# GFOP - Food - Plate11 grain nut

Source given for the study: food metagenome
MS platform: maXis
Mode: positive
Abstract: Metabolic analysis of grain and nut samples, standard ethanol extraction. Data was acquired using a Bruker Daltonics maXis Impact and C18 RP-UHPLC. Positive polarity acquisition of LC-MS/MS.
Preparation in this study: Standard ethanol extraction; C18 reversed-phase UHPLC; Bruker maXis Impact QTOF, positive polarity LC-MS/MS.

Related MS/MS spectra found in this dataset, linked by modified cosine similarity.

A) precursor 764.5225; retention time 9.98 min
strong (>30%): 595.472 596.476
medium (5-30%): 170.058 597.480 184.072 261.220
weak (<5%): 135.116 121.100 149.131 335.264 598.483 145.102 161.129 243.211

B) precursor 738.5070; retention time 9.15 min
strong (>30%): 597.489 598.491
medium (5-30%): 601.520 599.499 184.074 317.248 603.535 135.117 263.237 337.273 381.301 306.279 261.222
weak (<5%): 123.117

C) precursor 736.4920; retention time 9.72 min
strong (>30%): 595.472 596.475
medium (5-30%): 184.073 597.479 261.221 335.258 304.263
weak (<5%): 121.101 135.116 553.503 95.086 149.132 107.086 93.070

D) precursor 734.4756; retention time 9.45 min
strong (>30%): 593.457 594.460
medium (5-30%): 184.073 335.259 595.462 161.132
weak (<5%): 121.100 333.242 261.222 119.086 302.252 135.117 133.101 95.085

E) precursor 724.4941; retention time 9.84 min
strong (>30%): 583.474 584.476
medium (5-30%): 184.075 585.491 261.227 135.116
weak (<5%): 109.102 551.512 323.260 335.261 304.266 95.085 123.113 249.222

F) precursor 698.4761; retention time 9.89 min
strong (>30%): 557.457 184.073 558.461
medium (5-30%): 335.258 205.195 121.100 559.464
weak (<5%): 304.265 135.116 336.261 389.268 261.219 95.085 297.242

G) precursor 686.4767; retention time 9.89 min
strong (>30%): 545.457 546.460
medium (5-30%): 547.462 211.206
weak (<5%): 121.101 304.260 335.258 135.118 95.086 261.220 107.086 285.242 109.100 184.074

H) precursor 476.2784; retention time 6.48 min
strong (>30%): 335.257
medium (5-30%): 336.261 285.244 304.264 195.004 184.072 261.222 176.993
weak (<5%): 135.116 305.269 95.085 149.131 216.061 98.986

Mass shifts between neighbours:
A vs C: delta m/z 28.030, +C2H4
C vs D: delta m/z 2.016, +H2
C vs F: delta m/z 38.016, +C3H2
C vs G: delta m/z 50.015, +C4H2
C vs E: delta m/z 11.998, +C
B vs C: delta m/z 2.015, +H2
C vs H: delta m/z 260.214, +C18H28O

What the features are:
A: Likely formula C43H74NO8P ([M+H]+, ion C43H75NO8P+). Class: Glycerophospholipids.
C: The ion is C41H71NO8P+. Class: Glycerophospholipids.
D: The ion is C41H69NO8P+. Class: Glycerophospholipids.
F: The ion is C38H69NO8P+. Class: Glycerophospholipids.
G: Fragments are those of a phosphatidylethanolamine. Mass fits PE 32:3, C37H68NO8P, as [M+H]+. Only the total of carbons and double bonds is known.
E: The ion is C40H71NO8P+. Class: Glycerophospholipids.
B: The ion is C41H73NO8P+. Class: Glycerophospholipids.
H: The ion is C23H43NO7P+. Class: Glycerophospholipids.
